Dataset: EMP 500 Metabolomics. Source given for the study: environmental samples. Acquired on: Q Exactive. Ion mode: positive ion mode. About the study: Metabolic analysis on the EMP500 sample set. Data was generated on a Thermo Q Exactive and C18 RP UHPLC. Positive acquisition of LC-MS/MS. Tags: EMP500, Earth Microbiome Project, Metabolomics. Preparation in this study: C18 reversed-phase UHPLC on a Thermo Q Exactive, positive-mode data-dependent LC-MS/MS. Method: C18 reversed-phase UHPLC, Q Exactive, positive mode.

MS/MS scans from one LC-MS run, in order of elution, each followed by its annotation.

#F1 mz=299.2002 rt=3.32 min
83.0859[0.025] 87.0441[0.027] 89.0600[0.044] 93.0699[0.054] [C7H9+] 95.0856[0.077] [C7H11+] 105.0700[0.083] [C8H9+] 107.0855[0.059] [C8H11+] 109.1011[0.026] 119.0856[0.078] [C9H11+] 121.1015[0.090] [C9H13+] 123.0806[0.025] 131.0856[0.142] [C10H11+] 145.1013[0.029] 149.0961[0.048] [C10H13O+] 159.0806[1.000] [C11H11O+] 199.1119[0.062] [C14H15O+] 281.1901[0.185] [C20H25O+] 299.2002[0.233] [precursor]
Call: The ion is C20H27O2+. Estimated probability 1.00.

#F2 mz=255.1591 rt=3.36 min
57.0704[0.101] [C4H9+] 95.0856[0.059] [C7H11+] 107.0856[0.030] 109.1013[0.191] [C8H13+] 111.0805[0.032] 125.0962[0.060] [C8H13O+] 135.0806[0.043] [C9H11O+] 137.0962[0.070] [C9H13O+] 139.0755[0.134] [C8H11O2+] 149.1327[0.128] [C11H17+] 151.1483[0.125] [C11H19+] 167.1432[0.090] [C11H19O+] 175.1483[0.026] 191.1433[0.049] [C13H19O+] 193.1589[0.038] 195.1382[1.000] [C12H19O2+] 196.1414[0.057] 255.1590[0.089] [precursor]
Call: The ion is C14H23O4+. Estimated probability 0.99.

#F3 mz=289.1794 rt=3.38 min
81.0701[0.202] [C6H9+] 95.0856[0.228] [C7H11+] 107.0492[0.544] [C7H7O+] 107.0856[0.583] [C8H11+] 109.0649[0.384] [C7H9O+] 121.1012[0.357] [C9H13+] 123.0807[0.316] [C8H11O+] 125.0962[0.422] [C8H13O+] 135.0806[0.382] [C9H11O+] 149.0599[1.000] [C9H9O2+] 149.0964[0.323] [C10H13O+] 167.1069[0.802] [C10H15O2+] 173.0960[0.232] [C12H13O+] 189.0911[0.183] [C12H13O2+] 229.1587[0.253] [C16H21O+] 247.1692[0.451] [C16H23O2+] 271.1696[0.220] [C18H23O2+] 289.1794[0.785] [precursor]
Call: The ion is C18H25O3+. Estimated probability 1.00.

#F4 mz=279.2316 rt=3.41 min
67.0546[0.684] [C5H7+] 69.0703[0.122] [C5H9+] 80.9482[0.140] 81.0701[0.834] [C6H9+] 83.0856[0.179] [C6H11+] 93.0698[0.137] [C7H9+] 95.0856[1.000] [C7H11+] 107.0856[0.116] [C8H11+] 109.1013[0.491] [C8H13+] 119.0858[0.107] [C9H11+] 121.1013[0.224] [C9H13+] 123.1168[0.237] [C9H15+] 133.1015[0.107] [C10H13+] 135.1169[0.132] [C10H15+] 147.1168[0.139] [C11H15+] 149.0237[0.113] 161.1330[0.154] [C12H17+] 279.2299[0.214] [precursor]
Call: The ion is C18H31O2+. Likely class: Fatty Acyls. Estimated probability 1.00.

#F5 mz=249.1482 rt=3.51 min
69.0702[0.028] [C5H9+] 81.0700[0.025] [C6H9+] 93.0703[0.024] [C7H9+] 95.0856[0.051] [C7H11+] 113.0232[0.108] [C5H5O3+] 121.1011[0.111] [C9H13+] 123.1168[0.053] [C9H15+] 124.0869[0.048] 125.0903[0.024] 137.0597[0.022] [C8H9O2+] 147.1169[0.112] [C11H15+] 162.0426[0.094] 179.0704[0.117] [C10H11O3+] 189.1279[0.057] [C13H17O+] 193.0860[0.028] [C11H13O3+] 207.1380[0.250] [C13H19O2+] 231.1734[0.023] 249.1486[1.000] [precursor]
Call: The ion is C15H21O3+. Estimated probability 1.00.

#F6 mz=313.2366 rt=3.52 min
67.0546[0.501] [C5H7+] 69.0703[0.354] [C5H9+] 79.0544[0.287] [C6H7+] 81.0701[0.605] [C6H9+] 93.0700[0.571] [C7H9+] 95.0856[0.582] [C7H11+] 97.1012[0.302] [C7H13+] 107.0856[0.493] [C8H11+] 109.1012[0.621] [C8H13+] 119.0855[0.268] [C9H11+] 121.1012[1.000] [C9H13+] 125.0963[0.319] [C8H13O+] 135.1169[0.549] [C10H15+] 137.0962[0.380] [C9H13O+] 139.1118[0.489] [C9H15O+] 259.2052[0.271] [C18H27O+] 277.2158[0.963] [C18H29O2+] 295.2265[0.493] [C18H31O3+]
Call: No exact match. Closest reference: FA 18:2;O3 ([M+H-H2O]+ 311.2217), shifted by +2.0157 (+H2). That gives C18H33O4+. Probably two more hydrogens (a reduced form); the site is not known. Treat the relationship as a lead only.

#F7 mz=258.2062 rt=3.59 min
55.0548[0.036] 67.0547[0.035] 81.0701[0.118] [C6H9+] 83.0857[0.088] [C6H11+] 93.0699[0.042] [C7H9+] 95.0856[0.100] [C7H11+] 97.0650[0.034] 97.1013[0.069] [C7H13+] 107.0856[0.091] [C8H11+] 121.1013[0.077] [C9H13+] 163.1484[0.199] [C12H19+] 173.1324[0.085] [C13H17+] 180.1749[0.237] [C12H22N+] 181.1591[0.109] [C12H21O+] 198.1855[0.040] 208.1695[0.045] [C13H22NO+] 226.1805[1.000] [C13H24NO2+] 227.1841[0.068]
Call: C14H28NO3+; most likely C14H27NO3 as [M+H]+. No structure assigned. Likely class: Fatty Acyls. Estimated probability 0.99.
Possible structures for C14H27NO3 [M+H]+ (probability): COC(=O)CCCCCCCCCCCC(N)=O (in silico): 0.09; 14-amino-14-oxotetradecanoic acid, NC(=O)CCCCCCCCCCCCC(=O)O (in silico): 0.03; not listed: 0.88

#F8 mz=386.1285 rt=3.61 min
81.0699[0.021] 92.0495[0.019] [C6H6N+] 95.0855[0.023] 106.0655[0.022] [C7H8N+] 108.0443[0.046] [C6H6NO+] 123.1163[0.017] 143.0858[0.016] 156.0112[0.067] [C6H6NO2S+] 202.0980[0.021] [C11H12N3O+] 229.1085[0.458] [C12H13N4O+] 230.1164[0.236] [C12H14N4O+•] 231.1245[0.238] [C12H15N4O+] 245.1032[0.015] 293.0703[0.051] [C12H13N4O3S+] 305.1270[0.016] 311.0807[0.039] 320.1526[0.045] 386.1284[1.000] [precursor]
Call: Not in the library, but it fragments like Sulfapyrazole (Cc1cc(NS(=O)(=O)c2ccc(N)cc2)n(-c2ccccc2)n1) offset by +57.0215 = +C2H3NO. Formula C18H19N5O3S, [M+H]+. Treat the relationship as a lead only.

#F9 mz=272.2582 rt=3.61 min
86.0601[0.092] [C4H8NO+] 100.0758[0.160] [C5H10NO+] 181.0859[0.036] 199.0966[0.132] 254.2478[1.000] [C16H32NO+] 255.2513[0.067] 272.2584[0.354] [precursor]
Call: C16H34NO2+; most likely C16H33NO2 as [M+H]+. No structure assigned. Estimated probability 0.80.
Possible structures for C16H33NO2 [M+H]+ (probability): CCCCCCCCCCCCN1CCOC(O)C1 (in silico): 0.11; not listed: 0.89

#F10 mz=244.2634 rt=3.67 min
57.0704[0.138] [C4H9+] 62.0605[0.276] [C2H8NO+] 71.0858[0.103] [C5H11+] 78.0971[0.011] 79.0863[0.011] 83.0861[0.012] [C6H11+] 83.9131[0.010] 85.1014[0.047] [C6H13+] 95.0855[0.012] [C7H11+] 121.1015[0.011] 157.1002[0.015] 209.1523[0.012] 244.2636[1.000] [precursor]
Call: The ion is C15H34NO+. Estimated probability 1.00.

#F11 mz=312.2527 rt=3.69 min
57.0705[0.088] [C4H9+] 67.0547[0.079] [C5H7+] 81.0702[0.228] [C6H9+] 95.0857[1.000] [C7H11+] 107.0858[0.081] [C8H11+] 109.1014[0.095] [C8H13+] 113.0962[0.996] [C7H13O+] 119.0857[0.088] [C9H11+] 121.1014[0.195] [C9H13+] 123.0806[0.088] [C8H11O+] 133.1015[0.176] [C10H13+] 137.0962[0.073] [C9H13O+] 141.0911[0.093] [C8H13O2+] 149.0607[0.084] [C9H9O2+] 159.1017[0.204] [C8H15O3+] 277.2161[0.109] [C18H29O2+] 294.2151[0.076] 295.2285[0.065]
Call: The ion is C18H34NO3+. Estimated probability 0.98.

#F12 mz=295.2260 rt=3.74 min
67.0546[0.139] [C5H7+] 69.0703[0.143] [C5H9+] 81.0699[0.360] [C6H9+] 93.0701[0.162] [C7H9+] 95.0855[1.000] [C7H11+] 107.0857[0.177] [C8H11+] 109.1013[0.482] [C8H13+] 113.0961[0.704] [C7H13O+] 121.1012[0.275] [C9H13+] 123.1169[0.515] [C9H15+] 133.1013[0.152] [C10H13+] 135.1170[0.205] [C10H15+] 137.0965[0.353] [C9H13O+] 139.1116[0.136] [C9H15O+] 149.0957[0.230] [C10H13O+] 151.1118[0.161] [C10H15O+] 277.2158[0.509] [C18H29O2+] 295.2271[0.139] [precursor]
Call: The ion is C18H31O3+. Estimated probability 0.99.

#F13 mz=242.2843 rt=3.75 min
57.0704[0.167] [C4H9+] 71.0859[0.205] [C5H11+] 97.1015[0.005] 109.1015[0.006] 130.1592[0.095] [C8H20N+] 242.2843[1.000] [precursor]
Call: The ion is C16H36N+. Likely class: Organonitrogen compounds. Estimated probability 1.00.

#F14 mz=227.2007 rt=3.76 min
55.0547[0.338] [C4H7+] 57.0704[0.616] [C4H9+] 69.0702[1.000] [C5H9+] 71.0859[0.388] [C5H11+] 81.0701[0.430] [C6H9+] 83.0857[0.661] [C6H11+] 93.0700[0.333] [C7H9+] 95.0856[0.610] [C7H11+] 97.0649[0.323] [C6H9O+] 97.1013[0.448] [C7H13+] 107.0856[0.345] [C8H11+] 109.1013[0.414] [C8H13+] 111.0805[0.248] [C7H11O+] 111.1170[0.254] [C8H15+] 121.1013[0.512] [C9H13+] 135.1169[0.670] 139.1120[0.246] [C9H15O+] 191.1796[0.652] [C14H23+]
Call: The ion is C14H27O2+. Estimated probability 1.00.

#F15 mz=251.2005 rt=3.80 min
67.0548[0.112] [C5H7+] 69.0339[0.170] [C4H5O+] 80.9481[0.070] 81.0700[0.382] [C6H9+] 83.0493[0.056] [C5H7O+] 93.0701[0.159] [C7H9+] 95.0855[0.289] [C7H11+] 107.0856[0.122] [C8H11+] 109.1013[0.147] [C8H13+] 111.0805[0.113] [C7H11O+] 121.1014[0.124] [C9H13+] 123.1168[0.061] [C9H15+] 135.1171[0.111] [C10H15+] 149.1328[0.063] [C11H17+] 159.1168[0.052] 177.1278[0.118] [C12H17O+] 195.1382[0.051] [C12H19O2+] 251.2005[1.000] [precursor]
Call: The ion is C16H27O2+. Likely class: Fatty Acyls. Estimated probability 1.00.

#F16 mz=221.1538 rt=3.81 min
69.0701[0.021] [C5H9+] 85.0286[0.027] [C4H5O2+] 95.0856[0.022] [C7H11+] 105.0700[0.023] [C8H9+] 119.0856[0.054] [C9H11+] 121.1013[0.024] [C9H13+] 133.1013[0.116] [C10H13+] 135.1167[0.023] [C10H15+] 145.1014[0.021] [C11H13+] 151.0755[0.081] [C9H11O2+] 161.1326[0.368] [C12H17+] 163.1119[0.018] [C11H15O+] 165.0911[0.020] [C10H13O2+] 175.1483[0.019] [C13H19+] 179.1431[0.049] [C12H19O+] 185.1327[0.023] [C14H17+] 203.1433[0.028] [C14H19O+] 221.1539[1.000] [precursor]
Call: The ion is C14H21O2+. Estimated probability 0.99.

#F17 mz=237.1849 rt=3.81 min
61.0289[0.053] [C2H5O2+] 81.0702[0.102] [C6H9+] 83.0858[0.095] [C6H11+] 95.0856[0.147] [C7H11+] 97.0650[0.087] [C6H9O+] 99.0805[1.000] [C6H11O+] 107.0857[0.190] [C8H11+] 109.1014[0.111] [C8H13+] 119.0855[0.116] [C9H11+] 121.1013[0.352] [C9H13+] 149.1328[0.081] [C11H17+] 161.1328[0.144] [C12H17+] 175.1484[0.439] [C13H19+] 177.1640[0.754] [C13H21+] 179.1434[0.053] [C12H19O+] 201.1632[0.165] [C15H21+] 219.1746[0.512] [C15H23O+] 237.1850[0.284] [precursor]
Call: The ion is C15H25O2+. Estimated probability 1.00.

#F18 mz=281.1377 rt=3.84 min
55.0547[0.033] 57.0340[0.115] [C3H5O+] 61.0288[0.097] [C2H5O2+] 69.0338[0.418] [C4H5O+] 71.0494[0.026] 81.0336[0.053] [C5H5O+] 83.0493[0.116] [C5H7O+] 85.0285[0.122] [C4H5O2+] 87.0442[0.022] 91.0390[0.077] [C3H7O3+] 99.0440[0.035] 107.0856[0.515] [C8H11+] 111.0441[0.094] [C6H7O2+] 119.0856[0.074] [C9H11+] 129.0546[0.089] [C6H9O3+] 135.0805[1.000] [C9H11O+] 136.0839[0.044] 147.0652[0.070] [C6H11O4+]
Call: The ion is C15H21O5+. Estimated probability 1.00.
Possible structures for C15H22O6 [M+H-H2O]+ (probability): Cc1ccc(C2OC(CO)C(O)C(C(O)CO)O2)cc1C: 0.27; Cc1ccc(C2OCC(O)C(C(O)C(O)CO)O2)cc1C: 0.09; Cc1ccc(C2OCC(O)C(C(O)C(O)CO)O2)c(C)c1: 0.07; not listed: 0.57

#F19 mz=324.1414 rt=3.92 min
57.0704[0.027] 67.0546[0.025] 81.0701[0.210] [C6H9+] 95.0857[0.054] [C7H11+] 109.1012[0.025] 115.0390[0.122] [C5H7O3+] 123.1169[0.537] [C9H15+] 124.1204[0.039] 133.0494[0.044] [C5H9O4+] 137.0601[0.026] 155.0316[1.000] [C5H8NaO4+] 156.0352[0.024] 277.1408[0.608] 278.1431[0.050] 279.1211[0.042] [C13H20NaO5+] 324.1416[0.300] [precursor]
Call: C14H23NNaO6+; most likely C14H23NO6 as [M+Na]+. No structure assigned. Likely class: Fatty Acyls. Estimated probability 0.97.

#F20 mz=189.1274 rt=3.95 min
69.0338[0.119] [C4H5O+] 73.0288[0.032] 105.0699[0.030] [C8H9+] 107.0604[0.045] 119.0856[0.045] [C9H11+] 125.0713[0.034] 129.0550[0.035] 133.1011[0.038] [C10H13+] 145.1011[0.109] [C11H13+] 147.0652[0.081] 147.1170[0.037] [C11H15+] 156.0938[0.219] [C12H12+•] 159.1169[0.144] [C12H15+] 171.1169[0.649] [C13H15+] 172.0866[0.034] 172.1204[0.035] 174.1045[0.044] 189.1277[1.000] [precursor]
Call: The ion is C13H17O+. Estimated probability 0.99.

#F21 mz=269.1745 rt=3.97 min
57.0703[0.072] [C4H9+] 73.0650[0.041] [C4H9O+] 95.0855[0.051] [C7H11+] 107.0856[0.036] 109.1012[0.158] [C8H13+] 125.0960[0.047] [C8H13O+] 135.0804[0.101] [C9H11O+] 137.0962[0.080] [C9H13O+] 139.0754[0.114] [C8H11O2+] 149.1326[0.112] [C11H17+] 151.1482[0.123] [C11H19+] 167.1430[0.080] [C11H19O+] 191.1431[0.073] [C13H19O+] 193.1587[0.080] [C13H21O+] 195.1380[1.000] [C12H19O2+] 196.1416[0.052] 237.1487[0.047] [C14H21O3+] 269.1740[0.131] [precursor]
Call: C15H25O4+; most likely C15H24O4 as [M+H]+. No structure assigned. Estimated probability 0.91.

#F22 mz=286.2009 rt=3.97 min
57.0703[0.036] 73.0652[0.024] 95.0854[0.036] 109.1013[0.101] [C8H13+] 135.0804[0.083] [C9H11O+] 137.0963[0.064] [C9H13O+] 139.0753[0.058] [C8H11O2+] 149.1326[0.051] [C11H17+] 151.1482[0.058] [C11H19+] 167.1434[0.039] 175.1477[0.034] 191.1431[0.061] [C13H19O+] 193.1587[0.075] [C13H21O+] 195.1380[1.000] [C12H19O2+] 196.1417[0.056] 237.1486[0.062] [C14H21O3+] 269.1745[0.849] [C15H25O4+] 270.1780[0.079]
Call: The ion is C15H28NO4+. Estimated probability 1.00.

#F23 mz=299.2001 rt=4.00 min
93.0701[0.430] [C7H9+] 105.0700[0.500] [C8H9+] 107.0856[0.697] [C8H11+] 109.1012[0.643] [C8H13+] 119.0856[1.000] [C9H11+] 121.1011[0.521] [C9H13+] 131.0856[0.594] [C10H11+] 133.1012[0.429] [C10H13+] 143.0856[0.544] [C11H11+] 145.1012[0.405] [C11H13+] 147.1170[0.466] [C11H15+] 156.0934[0.416] [C12H12+•] 157.1012[0.708] [C12H13+] 171.1169[0.939] [C13H15+] 189.1275[0.639] [C13H17O+] 199.1481[0.486] [C15H19+] 207.1384[0.448] [C13H19O2+] 299.2001[0.727] [precursor]
Call: The ion is C20H27O2+. Estimated probability 1.00.

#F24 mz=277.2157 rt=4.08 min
57.0704[0.146] [C4H9+] 67.0547[0.155] [C5H7+] 69.0702[0.205] [C5H9+] 71.0861[0.146] [C5H11+] 81.0704[0.277] [C6H9+] 83.0857[0.182] [C6H11+] 89.0595[0.156] 93.0699[0.222] [C7H9+] 95.0856[0.230] [C7H11+] 105.0700[0.175] [C8H9+] 107.0856[0.515] [C8H11+] 109.1011[0.248] [C8H13+] 119.0858[0.162] [C9H11+] 121.1014[0.320] [C9H13+] 133.1016[0.255] [C10H13+] 170.0595[0.192] 235.1694[0.318] [C15H23O2+] 277.2165[1.000] [precursor]
Call: The ion is C18H29O2+. Likely class: Fatty Acyls. Estimated probability 1.00.

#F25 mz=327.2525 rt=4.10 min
67.0546[0.501] [C5H7+] 69.0702[0.451] [C5H9+] 81.0700[0.818] [C6H9+] 89.0598[0.318] 93.0700[0.668] [C7H9+] 95.0856[0.744] [C7H11+] 97.1012[0.393] [C7H13+] 107.0855[0.497] [C8H11+] 109.1013[0.795] [C8H13+] 121.1012[1.000] [C9H13+] 123.1167[0.298] [C9H15+] 125.0961[0.402] [C8H13O+] 135.1170[0.547] [C10H15+] 137.0963[0.370] [C9H13O+] 139.1118[0.562] [C9H15O+] 259.2058[0.411] [C18H27O+] 277.2159[0.946] [C18H29O2+] 295.2260[0.586] [C18H31O3+]
Call: The ion is C19H35O4+. Estimated probability 1.00.

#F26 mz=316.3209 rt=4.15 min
57.0704[0.083] [C4H9+] 67.0546[0.015] [C5H7+] 70.0654[0.038] 71.0859[0.054] [C5H11+] 81.0701[0.050] [C6H9+] 83.0855[0.014] [C6H11+] 85.1013[0.016] [C6H13+] 88.0758[0.118] 95.0855[0.052] [C7H11+] 106.0863[0.271] 109.1013[0.033] [C8H13+] 119.0853[0.015] 121.1014[0.034] [C9H13+] 123.1166[0.015] [C9H15+] 135.1171[0.015] [C10H15+] 145.1014[0.015] 267.1953[0.070] 316.3209[1.000] [precursor]
Call: The ion is C19H42NO2+. Estimated probability 1.00.

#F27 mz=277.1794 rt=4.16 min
57.0704[0.521] [C4H9+] 69.0705[0.054] [C5H9+] 79.0544[0.027] 81.0701[0.054] [C6H9+] 93.0702[0.026] 95.0858[0.030] 107.0855[0.033] 121.1014[0.076] [C9H13+] 135.1171[0.074] [C10H15+] 147.0442[0.717] [C9H7O2+] 165.0549[1.000] [C9H9O3+] 166.0579[0.026] 203.1067[0.198] [C13H15O2+] 221.1176[0.514] [C13H17O3+] 235.1688[0.023] 259.1699[0.059] [C17H23O2+] 259.2068[0.022] 277.1826[0.061] [precursor]
Call: The ion is C17H25O3+. Likely class: Cinnamic acids and derivatives. Estimated probability 1.00.

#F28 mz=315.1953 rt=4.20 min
69.0703[0.055] [C5H9+] 81.0700[0.141] [C6H9+] 93.0699[0.119] [C7H9+] 95.0855[0.179] [C7H11+] 107.0857[0.110] [C8H11+] 109.1012[0.137] [C8H13+] 121.1015[0.099] [C9H13+] 133.0649[0.121] [C9H9O+] 135.1171[0.058] [C10H15+] 145.1013[0.113] [C11H13+] 147.0806[0.091] [C10H11O+] 149.0598[0.115] [C9H9O2+] 173.0967[0.055] [C12H13O+] 187.1118[1.000] [C13H15O+] 199.1118[0.121] [C14H15O+] 213.1278[0.056] [C15H17O+] 269.1898[0.123] [C19H25O+] 315.1961[0.754] [precursor]
Call: Ion formula probably C20H27O3+. Estimated probability 0.79.

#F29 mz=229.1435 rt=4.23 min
54.0651[0.024] 57.0704[0.339] [C4H9+] 67.0546[0.040] 71.0857[0.044] [C5H11+] 83.0859[0.039] 89.8684[0.031] 95.0855[0.078] [C7H11+] 99.0077[1.000] [C4H3O3+] 117.0182[0.207] [C4H5O4+] 148.0875[0.039] 189.1137[0.048]
Call: C12H21O4+; most likely C12H20O4 as [M+H]+. No structure assigned. Likely class: Fatty Acyls. Estimated probability 0.98.
Possible structures for C12H20O4 [M+H]+ (probability): bis(2-methylpropyl) (E)-but-2-enedioate, CC(C)COC(=O)C=CC(=O)OCC(C)C: 0.30; Dibutyl maleate, CCCCOC(=O)C=CC(=O)OCCCC: 0.29; bis(2-methylpropyl) 2-methylidenepropanedioate, C=C(C(=O)OCC(C)C)C(=O)OCC(C)C: 0.05; not listed: 0.36
